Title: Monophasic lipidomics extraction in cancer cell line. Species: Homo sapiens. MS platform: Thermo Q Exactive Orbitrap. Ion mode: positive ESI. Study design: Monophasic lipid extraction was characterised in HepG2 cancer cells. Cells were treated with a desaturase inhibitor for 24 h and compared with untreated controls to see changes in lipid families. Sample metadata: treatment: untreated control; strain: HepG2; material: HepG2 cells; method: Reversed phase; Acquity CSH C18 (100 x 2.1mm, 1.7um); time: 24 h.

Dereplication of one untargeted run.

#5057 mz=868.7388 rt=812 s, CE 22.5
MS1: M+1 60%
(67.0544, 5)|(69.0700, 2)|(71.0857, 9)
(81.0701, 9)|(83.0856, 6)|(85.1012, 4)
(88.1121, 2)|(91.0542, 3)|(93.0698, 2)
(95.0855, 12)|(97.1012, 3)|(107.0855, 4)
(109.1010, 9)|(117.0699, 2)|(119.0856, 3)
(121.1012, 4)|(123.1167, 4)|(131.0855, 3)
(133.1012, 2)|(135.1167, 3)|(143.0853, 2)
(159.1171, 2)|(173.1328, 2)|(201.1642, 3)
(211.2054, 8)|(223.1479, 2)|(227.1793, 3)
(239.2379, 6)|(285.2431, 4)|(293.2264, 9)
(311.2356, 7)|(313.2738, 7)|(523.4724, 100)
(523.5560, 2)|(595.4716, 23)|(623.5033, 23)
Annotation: triacylglycerol; TG 52:6; C55H94O6; [M+NH4]+.
Peak assignments: 623.5033 C41H67O4+; 595.4716 C39H63O4+; 523.4724 C33H63O4+; 313.2738 C19H37O3+; 311.2356 C22H31O+; 293.2264 C22H29+; 285.2431 C17H33O3+; 239.2379 C16H31O+; 211.2054 C14H27O+; 109.1010 C8H13+; 95.0855 C7H11+; 83.0856 C6H11+; 81.0701 C6H9+; 71.0857 C5H11+; 67.0544 C5H7+

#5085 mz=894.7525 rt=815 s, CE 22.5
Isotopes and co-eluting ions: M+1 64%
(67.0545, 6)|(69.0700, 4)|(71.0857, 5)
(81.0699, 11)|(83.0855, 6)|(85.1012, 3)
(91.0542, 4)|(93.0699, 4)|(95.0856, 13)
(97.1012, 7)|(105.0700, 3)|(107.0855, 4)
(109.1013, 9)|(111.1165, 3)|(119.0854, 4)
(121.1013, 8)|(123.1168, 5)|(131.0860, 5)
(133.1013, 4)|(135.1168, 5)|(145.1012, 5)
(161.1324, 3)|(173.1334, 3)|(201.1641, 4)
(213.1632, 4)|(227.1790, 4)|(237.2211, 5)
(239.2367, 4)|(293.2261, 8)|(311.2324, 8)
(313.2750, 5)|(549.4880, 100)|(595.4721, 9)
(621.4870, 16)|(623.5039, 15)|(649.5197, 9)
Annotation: Level 3: TG 54:7 | C57H96O6 | [M+NH4]+.
Peak assignments: 649.5197 C43H69O4+; 623.5039 C41H67O4+; 621.4870 C41H65O4+; 595.4721 C39H63O4+; 549.4880 C35H65O4+; 313.2750 C19H37O3+; 293.2261 C22H29+; 237.2211 C16H29O+; 145.1012 C11H13+; 135.1168 C10H15+; 131.0860 C10H11+; 123.1168 C9H15+; 121.1013 C9H13+; 109.1013 C8H13+; 97.1012 C7H13+; 95.0856 C7H11+; 93.0699 C7H9+; 83.0855 C6H11+; 81.0699 C6H9+; 71.0857 C5H11+; 69.0700 C5H9+; 67.0545 C5H7+

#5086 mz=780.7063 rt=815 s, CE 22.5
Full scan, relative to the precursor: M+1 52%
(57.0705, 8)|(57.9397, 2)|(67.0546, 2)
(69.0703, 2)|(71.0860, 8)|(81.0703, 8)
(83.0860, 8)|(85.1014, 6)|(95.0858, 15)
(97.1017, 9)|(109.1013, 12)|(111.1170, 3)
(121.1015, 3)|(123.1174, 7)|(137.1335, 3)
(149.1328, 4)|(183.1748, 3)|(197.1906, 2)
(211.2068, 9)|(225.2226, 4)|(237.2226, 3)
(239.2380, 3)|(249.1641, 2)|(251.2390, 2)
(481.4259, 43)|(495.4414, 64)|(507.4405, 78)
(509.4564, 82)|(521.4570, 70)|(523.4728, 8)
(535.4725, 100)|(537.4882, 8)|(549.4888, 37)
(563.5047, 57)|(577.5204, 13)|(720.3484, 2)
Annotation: [M+NH4]+ of TG 45:1, C48H90O6 (rule-based lipid annotation).
Peak assignments: 577.5204 C37H69O4+; 563.5047 C36H67O4+; 549.4888 C35H65O4+; 537.4882 C34H65O4+; 535.4725 C34H63O4+; 523.4728 C33H63O4+; 521.4570 C33H61O4+; 509.4564 C32H61O4+; 507.4405 C32H59O4+; 495.4414 C31H59O4+; 481.4259 C30H57O4+; 211.2068 C14H27O+; 123.1174 C9H15+; 109.1013 C8H13+; 97.1017 C7H13+; 95.0858 C7H11+; 85.1014 C6H13+; 83.0860 C6H11+; 81.0703 C6H9+; 71.0860 C5H11+; 57.0705 C4H9+

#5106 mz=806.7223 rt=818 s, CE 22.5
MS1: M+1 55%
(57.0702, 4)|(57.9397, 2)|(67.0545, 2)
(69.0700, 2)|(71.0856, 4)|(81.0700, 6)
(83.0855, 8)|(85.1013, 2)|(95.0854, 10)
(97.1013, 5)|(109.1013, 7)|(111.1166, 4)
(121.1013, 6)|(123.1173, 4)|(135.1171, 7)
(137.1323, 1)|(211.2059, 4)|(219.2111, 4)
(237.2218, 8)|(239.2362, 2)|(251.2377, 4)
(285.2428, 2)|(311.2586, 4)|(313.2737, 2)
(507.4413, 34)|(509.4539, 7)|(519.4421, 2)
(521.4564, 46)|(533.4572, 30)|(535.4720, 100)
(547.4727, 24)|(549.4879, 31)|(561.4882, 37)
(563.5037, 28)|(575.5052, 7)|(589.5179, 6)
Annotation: [M+NH4]+ of TG 47:2, C50H92O6 (rule-based lipid annotation).
Peak assignments: 589.5179 C38H69O4+; 575.5052 C37H67O4+; 563.5037 C36H67O4+; 561.4882 C36H65O4+; 549.4879 C35H65O4+; 547.4727 C35H63O4+; 535.4720 C34H63O4+; 533.4572 C34H61O4+; 521.4564 C33H61O4+; 509.4539 C32H61O4+; 507.4413 C32H59O4+; 251.2377 C17H31O+; 237.2218 C16H29O+; 135.1171 C10H15+; 121.1013 C9H13+; 109.1013 C8H13+; 97.1013 C7H13+; 95.0854 C7H11+; 83.0855 C6H11+; 81.0700 C6H9+

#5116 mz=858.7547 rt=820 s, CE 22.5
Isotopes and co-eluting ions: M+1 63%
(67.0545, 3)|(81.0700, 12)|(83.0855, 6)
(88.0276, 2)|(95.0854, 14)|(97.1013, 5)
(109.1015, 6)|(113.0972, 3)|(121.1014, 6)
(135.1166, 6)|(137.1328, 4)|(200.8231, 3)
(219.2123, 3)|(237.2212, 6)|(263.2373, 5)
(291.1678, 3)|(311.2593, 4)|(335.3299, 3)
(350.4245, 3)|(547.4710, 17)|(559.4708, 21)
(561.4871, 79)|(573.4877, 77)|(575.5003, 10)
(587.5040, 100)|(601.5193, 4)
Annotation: triacylglycerol; TG 51:4; C54H96O6; [M+NH4]+.
Peak assignments: 587.5040 C38H67O4+; 575.5003 C37H67O4+; 573.4877 C37H65O4+; 561.4871 C36H65O4+; 559.4708 C36H63O4+; 547.4710 C35H63O4+; 263.2373 C18H31O+; 237.2212 C16H29O+; 135.1166 C10H15+; 121.1014 C9H13+; 109.1015 C8H13+; 97.1013 C7H13+; 95.0854 C7H11+; 83.0855 C6H11+; 81.0700 C6H9+

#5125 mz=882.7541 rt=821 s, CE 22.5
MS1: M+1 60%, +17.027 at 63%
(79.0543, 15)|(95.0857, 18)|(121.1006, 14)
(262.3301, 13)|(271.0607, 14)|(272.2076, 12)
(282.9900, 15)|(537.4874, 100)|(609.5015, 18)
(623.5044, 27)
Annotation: Ion C56H100NO6+, likely [M+NH4]+ of C56H96O6; structure open. Class: Glycerolipids.
Peak assignments: 623.5044 C41H67O4+; 537.4874 C34H65O4+; 271.0607 C15H11O5+; 121.1006 C9H13+; 95.0857 C7H11+; 79.0543 C6H7+

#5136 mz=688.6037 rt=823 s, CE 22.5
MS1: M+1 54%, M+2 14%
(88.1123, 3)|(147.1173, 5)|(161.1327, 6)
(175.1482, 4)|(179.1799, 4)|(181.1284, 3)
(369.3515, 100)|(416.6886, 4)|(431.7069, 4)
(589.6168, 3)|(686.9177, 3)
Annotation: CE 20:5, C47H74O2, [M+NH4]+; cholesteryl ester by its class-specific fragments.
Peak assignments: 369.3515 C27H45+; 161.1327 C12H17+; 147.1173 C11H15+

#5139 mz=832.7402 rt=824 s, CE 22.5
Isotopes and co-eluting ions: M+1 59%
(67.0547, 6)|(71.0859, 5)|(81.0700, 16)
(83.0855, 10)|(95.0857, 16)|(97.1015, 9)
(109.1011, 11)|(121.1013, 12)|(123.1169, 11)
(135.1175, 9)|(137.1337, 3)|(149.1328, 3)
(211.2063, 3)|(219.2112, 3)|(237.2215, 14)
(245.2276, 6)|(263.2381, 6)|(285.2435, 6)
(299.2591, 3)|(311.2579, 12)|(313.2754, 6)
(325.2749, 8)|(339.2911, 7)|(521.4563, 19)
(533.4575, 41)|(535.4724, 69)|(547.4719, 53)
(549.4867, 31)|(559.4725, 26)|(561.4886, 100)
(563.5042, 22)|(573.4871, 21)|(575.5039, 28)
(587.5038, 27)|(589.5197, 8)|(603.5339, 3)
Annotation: Lipid: TG 49:3 (C52H94O6, [M+NH4]+).
Peak assignments: 589.5197 C38H69O4+; 587.5038 C38H67O4+; 575.5039 C37H67O4+; 573.4871 C37H65O4+; 563.5042 C36H67O4+; 561.4886 C36H65O4+; 559.4725 C36H63O4+; 549.4867 C35H65O4+; 547.4719 C35H63O4+; 535.4724 C34H63O4+; 533.4575 C34H61O4+; 521.4563 C33H61O4+; 339.2911 C21H39O3+; 325.2749 C20H37O3+; 313.2754 C19H37O3+; 311.2579 C19H35O3+; 285.2435 C17H33O3+; 263.2381 C18H31O+; 245.2276 C18H29+; 237.2215 C16H29O+; 135.1175 C10H15+; 123.1169 C9H15+; 121.1013 C9H13+; 109.1011 C8H13+; 97.1015 C7H13+; 95.0857 C7H11+; 83.0855 C6H11+; 81.0700 C6H9+; 71.0859 C5H11+; 67.0547 C5H7+

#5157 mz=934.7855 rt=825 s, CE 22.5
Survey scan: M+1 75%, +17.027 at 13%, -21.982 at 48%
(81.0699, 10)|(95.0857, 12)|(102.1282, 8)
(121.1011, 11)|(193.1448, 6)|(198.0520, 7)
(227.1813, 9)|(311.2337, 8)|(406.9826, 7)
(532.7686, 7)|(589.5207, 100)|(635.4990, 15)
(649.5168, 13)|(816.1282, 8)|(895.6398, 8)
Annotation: Lipid: TG 57:8 (C60H100O6, [M+NH4]+).
Peak assignments: 649.5168 C43H69O4+; 589.5207 C38H69O4+; 121.1011 C9H13+; 102.1282 C6H16N+; 95.0857 C7H11+; 81.0699 C6H9+

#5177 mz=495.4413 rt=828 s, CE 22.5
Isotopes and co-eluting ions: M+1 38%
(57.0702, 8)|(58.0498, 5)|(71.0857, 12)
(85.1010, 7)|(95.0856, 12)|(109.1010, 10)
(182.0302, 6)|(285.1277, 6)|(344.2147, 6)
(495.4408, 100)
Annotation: Ion formula C31H59O4+; adduct and structure open. Class: Glycerolipids.
Peak assignments: 495.4408 C31H59O4+ (precursor); 109.1010 C8H13+; 95.0856 C7H11+; 85.1010 C6H13+; 71.0857 C5H11+; 57.0702 C4H9+

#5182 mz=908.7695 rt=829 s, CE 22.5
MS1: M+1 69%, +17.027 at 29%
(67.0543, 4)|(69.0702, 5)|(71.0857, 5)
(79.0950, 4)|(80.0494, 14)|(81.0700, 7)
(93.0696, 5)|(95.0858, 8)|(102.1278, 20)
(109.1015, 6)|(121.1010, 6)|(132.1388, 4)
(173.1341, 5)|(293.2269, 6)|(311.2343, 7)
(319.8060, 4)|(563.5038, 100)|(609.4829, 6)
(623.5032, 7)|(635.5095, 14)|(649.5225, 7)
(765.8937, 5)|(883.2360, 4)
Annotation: Ion formula C58H102NO6+; adduct and structure open. Class: Glycerolipids.
Peak assignments: 649.5225 C43H69O4+; 635.5095 C38H69NO6+•; 623.5032 C41H67O4+; 563.5038 C36H67O4+; 293.2269 C22H29+; 121.1010 C9H13+; 109.1015 C8H13+; 95.0858 C7H11+; 93.0696 C7H9+; 81.0700 C6H9+; 71.0857 C5H11+; 69.0702 C5H9+; 67.0543 C5H7+

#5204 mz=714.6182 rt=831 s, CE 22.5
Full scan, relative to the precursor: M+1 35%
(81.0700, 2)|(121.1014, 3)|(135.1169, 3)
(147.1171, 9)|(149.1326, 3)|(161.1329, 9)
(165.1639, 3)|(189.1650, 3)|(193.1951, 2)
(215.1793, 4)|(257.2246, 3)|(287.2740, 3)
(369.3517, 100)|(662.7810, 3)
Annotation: CE 22:6, C49H76O2, [M+NH4]+; cholesteryl ester by its class-specific fragments.
Peak assignments: 369.3517 C27H45+; 161.1329 C12H17+; 147.1171 C11H15+

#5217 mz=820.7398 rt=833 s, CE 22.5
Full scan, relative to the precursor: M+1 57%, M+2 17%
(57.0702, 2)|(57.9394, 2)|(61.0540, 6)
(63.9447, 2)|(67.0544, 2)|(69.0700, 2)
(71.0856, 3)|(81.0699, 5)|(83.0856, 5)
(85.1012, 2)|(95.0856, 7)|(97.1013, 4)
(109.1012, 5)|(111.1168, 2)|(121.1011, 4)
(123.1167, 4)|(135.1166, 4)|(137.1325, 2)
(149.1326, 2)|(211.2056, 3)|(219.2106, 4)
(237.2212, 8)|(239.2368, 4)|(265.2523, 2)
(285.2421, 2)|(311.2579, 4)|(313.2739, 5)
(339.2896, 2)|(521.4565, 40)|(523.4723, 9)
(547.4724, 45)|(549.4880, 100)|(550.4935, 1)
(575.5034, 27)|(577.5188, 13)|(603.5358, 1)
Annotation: [M+NH4]+ of TG 48:2, C51H94O6 (rule-based lipid annotation).
Peak assignments: 577.5188 C37H69O4+; 575.5034 C37H67O4+; 549.4880 C35H65O4+; 547.4724 C35H63O4+; 523.4723 C33H63O4+; 521.4565 C33H61O4+; 313.2739 C19H37O3+; 237.2212 C16H29O+; 135.1166 C10H15+; 121.1011 C9H13+; 109.1012 C8H13+; 95.0856 C7H11+; 83.0856 C6H11+; 81.0699 C6H9+

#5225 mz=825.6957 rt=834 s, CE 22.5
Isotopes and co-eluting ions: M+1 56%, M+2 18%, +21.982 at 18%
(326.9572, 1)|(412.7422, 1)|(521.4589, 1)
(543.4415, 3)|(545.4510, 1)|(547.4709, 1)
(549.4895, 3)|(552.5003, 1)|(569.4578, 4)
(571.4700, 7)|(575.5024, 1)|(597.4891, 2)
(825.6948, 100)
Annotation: Ion C51H94NaO6+, likely [M+Na]+ of C51H94O6; structure open. Class: Glycerolipids.
Peak assignments: 825.6948 C51H94NaO6+ (precursor); 597.4891 C37H66NaO4+; 569.4578 C35H62NaO4+; 549.4895 C35H65O4+; 545.4510 C33H62NaO4+; 521.4589 C33H61O4+

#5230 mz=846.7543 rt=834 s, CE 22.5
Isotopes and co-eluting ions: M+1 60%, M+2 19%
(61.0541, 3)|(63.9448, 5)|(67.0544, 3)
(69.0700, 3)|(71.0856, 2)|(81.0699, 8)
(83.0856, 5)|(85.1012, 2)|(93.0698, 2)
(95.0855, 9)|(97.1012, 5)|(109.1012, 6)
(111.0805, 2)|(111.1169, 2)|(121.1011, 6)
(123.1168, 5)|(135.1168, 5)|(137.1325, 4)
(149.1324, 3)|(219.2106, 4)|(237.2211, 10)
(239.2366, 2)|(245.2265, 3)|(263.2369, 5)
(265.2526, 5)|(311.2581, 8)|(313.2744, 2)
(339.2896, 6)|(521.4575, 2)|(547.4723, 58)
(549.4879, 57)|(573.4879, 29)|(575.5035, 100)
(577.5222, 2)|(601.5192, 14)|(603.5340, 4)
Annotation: Level 3: TG 50:3 | C53H96O6 | [M+NH4]+.
Peak assignments: 603.5340 C39H71O4+; 601.5192 C39H69O4+; 575.5035 C37H67O4+; 573.4879 C37H65O4+; 549.4879 C35H65O4+; 547.4723 C35H63O4+; 339.2896 C21H39O3+; 311.2581 C19H35O3+; 265.2526 C18H33O+; 263.2369 C18H31O+; 237.2211 C16H29O+; 219.2106 C16H27+; 135.1168 C10H15+; 123.1168 C9H15+; 121.1011 C9H13+; 109.1012 C8H13+; 97.1012 C7H13+; 95.0855 C7H11+; 83.0856 C6H11+; 81.0699 C6H9+

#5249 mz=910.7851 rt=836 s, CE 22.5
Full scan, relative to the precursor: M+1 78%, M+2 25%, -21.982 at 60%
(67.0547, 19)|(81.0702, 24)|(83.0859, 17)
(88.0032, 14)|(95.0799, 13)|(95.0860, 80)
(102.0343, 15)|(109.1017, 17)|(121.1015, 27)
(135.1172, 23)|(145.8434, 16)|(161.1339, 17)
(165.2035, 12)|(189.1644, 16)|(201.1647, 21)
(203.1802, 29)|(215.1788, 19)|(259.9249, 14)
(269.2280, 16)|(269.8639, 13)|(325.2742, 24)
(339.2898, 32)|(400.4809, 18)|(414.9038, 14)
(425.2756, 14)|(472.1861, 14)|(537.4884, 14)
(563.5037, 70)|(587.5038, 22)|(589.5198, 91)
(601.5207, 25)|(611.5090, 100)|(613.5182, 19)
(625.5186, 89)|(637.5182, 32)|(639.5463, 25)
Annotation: Ion formula C58H104NO6+; adduct and structure open. Class: Glycerolipids.
Peak assignments: 637.5182 C42H69O4+; 625.5186 C41H69O4+; 613.5182 C40H69O4+; 601.5207 C39H69O4+; 589.5198 C38H69O4+; 587.5038 C38H67O4+; 563.5037 C36H67O4+; 537.4884 C34H65O4+; 425.2756 C23H39NO6+•; 339.2898 C21H39O3+; 325.2742 C20H37O3+; 269.2280 C20H29+; 215.1788 C16H23+; 203.1802 C15H23+; 201.1647 C15H21+; 189.1644 C14H21+; 135.1172 C10H15+; 121.1015 C9H13+; 109.1017 C8H13+; 95.0860 C7H11+; 83.0859 C6H11+; 81.0702 C6H9+; 67.0547 C5H7+

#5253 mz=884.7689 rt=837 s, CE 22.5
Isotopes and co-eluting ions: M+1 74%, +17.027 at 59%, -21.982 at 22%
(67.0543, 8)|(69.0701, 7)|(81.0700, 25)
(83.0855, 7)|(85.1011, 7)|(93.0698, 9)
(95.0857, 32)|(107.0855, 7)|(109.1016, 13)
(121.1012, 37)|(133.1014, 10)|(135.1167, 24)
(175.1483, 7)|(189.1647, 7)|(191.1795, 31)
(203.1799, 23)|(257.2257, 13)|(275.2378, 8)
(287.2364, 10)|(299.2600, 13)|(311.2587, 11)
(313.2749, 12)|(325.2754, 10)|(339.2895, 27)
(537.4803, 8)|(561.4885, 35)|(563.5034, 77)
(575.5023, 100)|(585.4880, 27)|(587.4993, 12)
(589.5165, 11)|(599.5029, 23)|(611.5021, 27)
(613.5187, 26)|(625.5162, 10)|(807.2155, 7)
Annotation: [M+NH4]+ of TG 53:5, C56H98O6 (rule-based lipid annotation). Sum composition; the individual chains are not resolved.
Peak assignments: 625.5162 C41H69O4+; 613.5187 C40H69O4+; 611.5021 C40H67O4+; 599.5029 C39H67O4+; 589.5165 C38H69O4+; 585.4880 C38H65O4+; 575.5023 C37H67O4+; 563.5034 C36H67O4+; 561.4885 C36H65O4+; 339.2895 C21H39O3+; 325.2754 C20H37O3+; 313.2749 C19H37O3+; 311.2587 C19H35O3+; 287.2364 C20H31O+; 275.2378 C19H31O+; 257.2257 C19H29+; 203.1799 C15H23+; 191.1795 C14H23+; 189.1647 C14H21+; 175.1483 C13H19+; 135.1167 C10H15+; 133.1014 C10H13+; 121.1012 C9H13+; 109.1016 C8H13+; 107.0855 C8H11+; 95.0857 C7H11+; 93.0698 C7H9+; 85.1011 C6H13+; 83.0855 C6H11+; 81.0700 C6H9+; 69.0701 C5H9+; 67.0543 C5H7+

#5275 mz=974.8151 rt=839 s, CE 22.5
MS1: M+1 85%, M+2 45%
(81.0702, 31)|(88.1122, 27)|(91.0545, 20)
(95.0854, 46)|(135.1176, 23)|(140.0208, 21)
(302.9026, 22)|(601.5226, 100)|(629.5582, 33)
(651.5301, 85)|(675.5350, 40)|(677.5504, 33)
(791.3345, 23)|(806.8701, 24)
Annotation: Ion formula C63H108NO6+; adduct and structure open. Class: Glycerolipids.
Peak assignments: 677.5504 C45H73O4+; 675.5350 C45H71O4+; 135.1176 C10H15+; 95.0854 C7H11+; 91.0545 C7H7+; 81.0702 C6H9+
